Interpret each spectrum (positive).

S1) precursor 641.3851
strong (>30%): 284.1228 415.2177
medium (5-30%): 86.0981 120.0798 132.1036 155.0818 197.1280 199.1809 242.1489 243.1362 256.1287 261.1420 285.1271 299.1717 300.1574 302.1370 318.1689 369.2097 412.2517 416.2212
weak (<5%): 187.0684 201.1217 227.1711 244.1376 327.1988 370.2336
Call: C30H53N6O9+; most likely C30H52N6O9 as [M+H]+. No structure assigned. Retention time: 251 s.

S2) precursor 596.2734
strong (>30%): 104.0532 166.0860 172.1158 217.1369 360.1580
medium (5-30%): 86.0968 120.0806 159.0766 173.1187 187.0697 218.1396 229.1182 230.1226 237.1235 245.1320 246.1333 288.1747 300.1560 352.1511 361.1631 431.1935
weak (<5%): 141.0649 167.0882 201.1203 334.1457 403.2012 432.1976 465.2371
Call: C27H42N5O8S+; most likely C27H41N5O8S as [M+H]+. No structure assigned. Retention time: 253 s.
Structure candidates for C27H41N5O8S [M+H]+, most likely first: CSCCC(N)C(=O)NC(CC(C)C)C(=O)NC(CC(=O)O)C(=O)NC(C)C(=O)NC(Cc1ccccc1)C(=O)O (in silico): 0.19; something else: 0.81

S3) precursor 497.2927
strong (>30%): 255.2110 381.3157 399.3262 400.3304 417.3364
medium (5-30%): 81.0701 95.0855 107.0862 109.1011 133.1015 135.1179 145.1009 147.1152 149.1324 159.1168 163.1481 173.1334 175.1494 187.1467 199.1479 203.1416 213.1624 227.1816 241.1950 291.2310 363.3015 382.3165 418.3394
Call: Main product ions: 417.3364 C27H45O3+, 399.3262 C27H43O2+, 255.2110 C19H27+. Ion formula C27H45O6S+; adduct and structure open. Likely class: Steroids and steroid derivatives. Retention time: 357 s.

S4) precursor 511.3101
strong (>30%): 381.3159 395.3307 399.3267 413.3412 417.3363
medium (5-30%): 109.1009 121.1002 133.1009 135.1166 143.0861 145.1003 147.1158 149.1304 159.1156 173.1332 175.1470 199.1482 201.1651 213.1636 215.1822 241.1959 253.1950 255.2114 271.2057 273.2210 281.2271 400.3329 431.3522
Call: Precursor ion composition C28H47O6S+; no structure assigned. Retention time: 365 s.

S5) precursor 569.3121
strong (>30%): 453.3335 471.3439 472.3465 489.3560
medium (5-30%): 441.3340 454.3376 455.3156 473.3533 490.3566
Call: C28H50NaO8S+; most likely C28H50O8S as [M+Na]+. No structure assigned. Likely class: Steroids and steroid derivatives. Retention time: 365 s.

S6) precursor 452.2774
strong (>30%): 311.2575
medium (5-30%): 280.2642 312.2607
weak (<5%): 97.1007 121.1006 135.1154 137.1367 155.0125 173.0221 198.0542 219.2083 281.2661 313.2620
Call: Fragment formulas: 311.2575 C19H35O3+, 280.2642 C18H34NO+, 121.1006 C9H13+. [M+H]+ of LPE 16:1, C21H42NO7P (rule-based lipid annotation). Retention time: 381 s.

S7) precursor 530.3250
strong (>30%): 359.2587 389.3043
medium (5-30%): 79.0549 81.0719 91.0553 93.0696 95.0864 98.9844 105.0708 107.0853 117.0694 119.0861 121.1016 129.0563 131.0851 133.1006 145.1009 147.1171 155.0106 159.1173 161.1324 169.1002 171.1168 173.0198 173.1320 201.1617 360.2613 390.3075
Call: Assigned ions: 389.3043 C25H41O3+, 359.2587 C23H35O3+, 131.0851 C10H11+, 98.9844 H4O4P+. Lipid: LPE 22:4 (C27H48NO7P, [M+H]+). Retention time: 416 s.

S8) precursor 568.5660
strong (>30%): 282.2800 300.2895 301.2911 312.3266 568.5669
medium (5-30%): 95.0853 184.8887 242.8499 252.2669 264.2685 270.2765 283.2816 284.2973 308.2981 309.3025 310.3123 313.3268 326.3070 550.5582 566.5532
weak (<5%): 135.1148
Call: Ion formula C36H74NO3+; adduct and structure open. Retention time: 557 s.

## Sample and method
Organism: Kyphosus hawaiiensis
Acquired on: maXis
Study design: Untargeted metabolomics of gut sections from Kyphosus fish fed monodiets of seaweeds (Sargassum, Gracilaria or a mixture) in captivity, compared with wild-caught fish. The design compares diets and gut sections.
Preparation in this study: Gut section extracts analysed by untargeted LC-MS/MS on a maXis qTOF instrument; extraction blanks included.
Treatment: mixed Sargassum and Gracilaria diet
Setting: farmed
Material: stomach
Dataset: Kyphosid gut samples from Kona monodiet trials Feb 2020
